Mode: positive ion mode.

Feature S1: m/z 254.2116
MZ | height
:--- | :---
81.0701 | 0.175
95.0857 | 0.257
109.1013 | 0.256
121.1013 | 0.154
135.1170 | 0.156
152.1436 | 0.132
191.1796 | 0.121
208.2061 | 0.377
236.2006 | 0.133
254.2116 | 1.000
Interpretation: Composition C15H28NO2+; not identified further. (p = 0.99). Retention time: 8.6 min.
Peaks: m/z 254.2116 C15H28NO2+ precursor | m/z 236.2006 C15H26NO+ | m/z 208.2061 C14H26N+ | m/z 191.1796 C14H23+ | m/z 152.1436 C10H18N+ | m/z 135.1170 C10H15+ | m/z 121.1013 C9H13+ | m/z 109.1013 C8H13+ | m/z 95.0857 C7H11+ | m/z 81.0701 C6H9+

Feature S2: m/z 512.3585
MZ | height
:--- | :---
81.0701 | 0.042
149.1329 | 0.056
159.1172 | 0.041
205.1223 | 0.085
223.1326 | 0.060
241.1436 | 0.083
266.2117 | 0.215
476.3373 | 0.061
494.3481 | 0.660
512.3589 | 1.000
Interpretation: Likely formula C28H49NO7 ([M+H]+, ion C28H50NO7+). (p = 0.84). Retention time: 8.7 min.
Peaks: m/z 512.3589 C28H50NO7+ precursor | m/z 494.3481 C28H48NO6+ | m/z 476.3373 C28H46NO5+ | m/z 266.2117 C16H28NO2+ | m/z 241.1436 C13H21O4+ | m/z 223.1326 C13H19O3+ | m/z 205.1223 C13H17O2+ | m/z 159.1172 C12H15+ | m/z 149.1329 C11H17+ | m/z 81.0701 C6H9+

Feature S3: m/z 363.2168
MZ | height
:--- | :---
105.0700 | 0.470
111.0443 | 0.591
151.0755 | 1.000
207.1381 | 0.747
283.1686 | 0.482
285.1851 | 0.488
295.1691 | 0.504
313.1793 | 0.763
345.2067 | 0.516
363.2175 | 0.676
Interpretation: Composition C21H31O5+; not identified further. (p = 0.99). Retention time: 8.7 min.
Peaks: m/z 363.2175 C21H31O5+ precursor | m/z 345.2067 C21H29O4+ | m/z 313.1793 C20H25O3+ | m/z 295.1691 C20H23O2+ | m/z 285.1851 C19H25O2+ | m/z 283.1686 C19H23O2+ | m/z 207.1381 C13H19O2+ | m/z 151.0755 C9H11O2+ | m/z 111.0443 C6H7O2+ | m/z 105.0700 C8H9+

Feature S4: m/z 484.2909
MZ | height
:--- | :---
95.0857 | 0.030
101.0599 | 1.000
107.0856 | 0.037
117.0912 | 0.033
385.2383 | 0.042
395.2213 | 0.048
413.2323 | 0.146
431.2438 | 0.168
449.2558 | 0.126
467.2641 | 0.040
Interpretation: Likely formula C25H38O8 ([M+NH4]+, ion C25H42NO8+). (p = 0.94). Retention time: 8.7 min.
Peaks: m/z 467.2641 C25H39O8+ | m/z 431.2438 C25H35O6+ | m/z 413.2323 C25H33O5+ | m/z 395.2213 C25H31O4+ | m/z 385.2383 C24H33O4+ | m/z 101.0599 C5H9O2+

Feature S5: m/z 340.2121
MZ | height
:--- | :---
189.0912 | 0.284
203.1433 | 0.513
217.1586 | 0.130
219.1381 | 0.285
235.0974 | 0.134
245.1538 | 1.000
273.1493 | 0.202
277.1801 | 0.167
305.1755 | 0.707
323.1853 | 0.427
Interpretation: Likely formula C18H26O5 ([M+NH4]+, ion C18H30NO5+). (p = 0.99). Retention time: 8.7 min.
Peaks: m/z 323.1853 C18H27O5+ | m/z 305.1755 C18H25O4+ | m/z 277.1801 C17H25O3+ | m/z 273.1493 C17H21O3+ | m/z 245.1538 C16H21O2+ | m/z 219.1381 C14H19O2+ | m/z 217.1586 C15H21O+ | m/z 203.1433 C14H19O+

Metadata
Source given for the study: Ocean Environmental Samples
Acquired on: Q Exactive
Study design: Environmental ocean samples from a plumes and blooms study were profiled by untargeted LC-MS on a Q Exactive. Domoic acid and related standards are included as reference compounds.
This injection: method: Q Exactive LC-MS
Study: 220420 PlumesBlooms EnvMetabOrbi
